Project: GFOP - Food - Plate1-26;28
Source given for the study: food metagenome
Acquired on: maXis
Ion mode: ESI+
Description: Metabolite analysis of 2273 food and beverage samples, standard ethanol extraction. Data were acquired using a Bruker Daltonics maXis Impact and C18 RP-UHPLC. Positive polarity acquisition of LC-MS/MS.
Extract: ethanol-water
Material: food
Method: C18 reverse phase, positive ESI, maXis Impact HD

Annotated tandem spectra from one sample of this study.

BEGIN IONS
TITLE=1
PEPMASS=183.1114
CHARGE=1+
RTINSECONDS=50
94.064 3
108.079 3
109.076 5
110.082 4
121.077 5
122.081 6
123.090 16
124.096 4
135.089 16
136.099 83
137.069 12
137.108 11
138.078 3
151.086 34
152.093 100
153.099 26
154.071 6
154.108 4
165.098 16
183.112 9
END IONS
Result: Likely formula C9H14N2O2 ([M+H]+, ion C9H15N2O2+).
Chance of each structure for C9H14N2O2 [M+H]+: Cc1nc(C)c(C(O)CO)nc1C (in silico) (0.17); 2-[5-(2-hydroxyethyl)-6-methylpyrazin-2-yl]ethanol, Cc1nc(CCO)cnc1CCO (0.10); not listed (0.73)

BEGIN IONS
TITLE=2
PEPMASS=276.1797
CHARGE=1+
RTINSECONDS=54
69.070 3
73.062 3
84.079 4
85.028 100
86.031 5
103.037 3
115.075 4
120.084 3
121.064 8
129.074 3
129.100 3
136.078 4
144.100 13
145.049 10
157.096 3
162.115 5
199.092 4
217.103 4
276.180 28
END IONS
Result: acylcarnitine; CAR 6:0;O; C13H25NO5; [M+H]+. The places of the oxygens and of any double bond are not determined.

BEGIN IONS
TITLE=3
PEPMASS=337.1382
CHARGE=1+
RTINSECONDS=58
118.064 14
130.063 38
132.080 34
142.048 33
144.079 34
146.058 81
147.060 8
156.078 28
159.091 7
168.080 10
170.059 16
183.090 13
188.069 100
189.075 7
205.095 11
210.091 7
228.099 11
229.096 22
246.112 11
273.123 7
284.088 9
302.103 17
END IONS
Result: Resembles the [M+H]+ spectrum of 1-beta-D-Glucopyranosyl-L-tryptophan (NC(Cc1cn(C2OC(CO)C(O)C(O)C2O)c2ccccc12)C(=O)O, m/z 367.1500); the precursor differs by -CH2O. (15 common, 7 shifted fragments) Ion C16H21N2O6+, neutral C16H20N2O6. The formula is firmer than the structure.

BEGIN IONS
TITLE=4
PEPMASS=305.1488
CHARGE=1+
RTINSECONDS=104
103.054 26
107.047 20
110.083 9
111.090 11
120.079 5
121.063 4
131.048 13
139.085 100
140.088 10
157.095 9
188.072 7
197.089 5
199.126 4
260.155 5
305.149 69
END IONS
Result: Best formula C16H20N2O4 as [M+H]+; not identified further.

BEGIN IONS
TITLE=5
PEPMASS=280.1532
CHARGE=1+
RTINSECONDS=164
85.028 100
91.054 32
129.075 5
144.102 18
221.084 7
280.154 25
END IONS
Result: Composition C15H22NO4+; not identified further. Class: Fatty Acyls.

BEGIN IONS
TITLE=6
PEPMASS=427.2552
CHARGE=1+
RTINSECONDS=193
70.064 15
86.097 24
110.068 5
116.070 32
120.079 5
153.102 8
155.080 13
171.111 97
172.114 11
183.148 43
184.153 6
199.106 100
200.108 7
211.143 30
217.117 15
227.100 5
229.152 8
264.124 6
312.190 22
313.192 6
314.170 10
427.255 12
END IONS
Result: Likely formula C20H34N4O6 ([M+H]+, ion C20H35N4O6+). Class: Polypeptides.
Chance of each structure for C20H34N4O6 [M+H]+: CCC(C)C(NC(=O)C1CCCN1C(=O)C(N)C(C)O)C(=O)N1CCCC1C(=O)O (in silico) (0.07); CC(C)CC(NC(=O)C1CCCN1C(=O)C(N)C(C)O)C(=O)N1CCCC1C(=O)O (in silico) (0.06); not listed (0.87)

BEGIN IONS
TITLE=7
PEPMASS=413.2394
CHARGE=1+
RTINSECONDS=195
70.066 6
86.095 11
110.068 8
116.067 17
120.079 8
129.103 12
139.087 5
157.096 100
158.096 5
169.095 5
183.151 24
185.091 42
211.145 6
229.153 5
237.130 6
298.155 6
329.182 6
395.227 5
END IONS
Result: Likely formula C19H32N4O6 ([M+H]+, ion C19H33N4O6+). Class: Polypeptides.
Chance of each structure for C19H32N4O6 [M+H]+: CC(C)CC(NC(=O)C1CCCN1C(=O)C(N)CO)C(=O)N1CCCC1C(=O)O (in silico) (0.08); CCC(C)C(NC(=O)C1CCCN1C(=O)C(N)CO)C(=O)N1CCCC1C(=O)O (in silico) (0.08); not listed (0.84)

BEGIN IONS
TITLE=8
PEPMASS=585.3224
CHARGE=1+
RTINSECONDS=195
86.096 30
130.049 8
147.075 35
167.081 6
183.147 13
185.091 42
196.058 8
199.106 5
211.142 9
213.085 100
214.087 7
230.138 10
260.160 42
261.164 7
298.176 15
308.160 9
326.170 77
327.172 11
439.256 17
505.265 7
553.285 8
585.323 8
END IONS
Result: Likely formula C26H44N6O9 ([M+H]+, ion C26H45N6O9+). Class: Polypeptides.
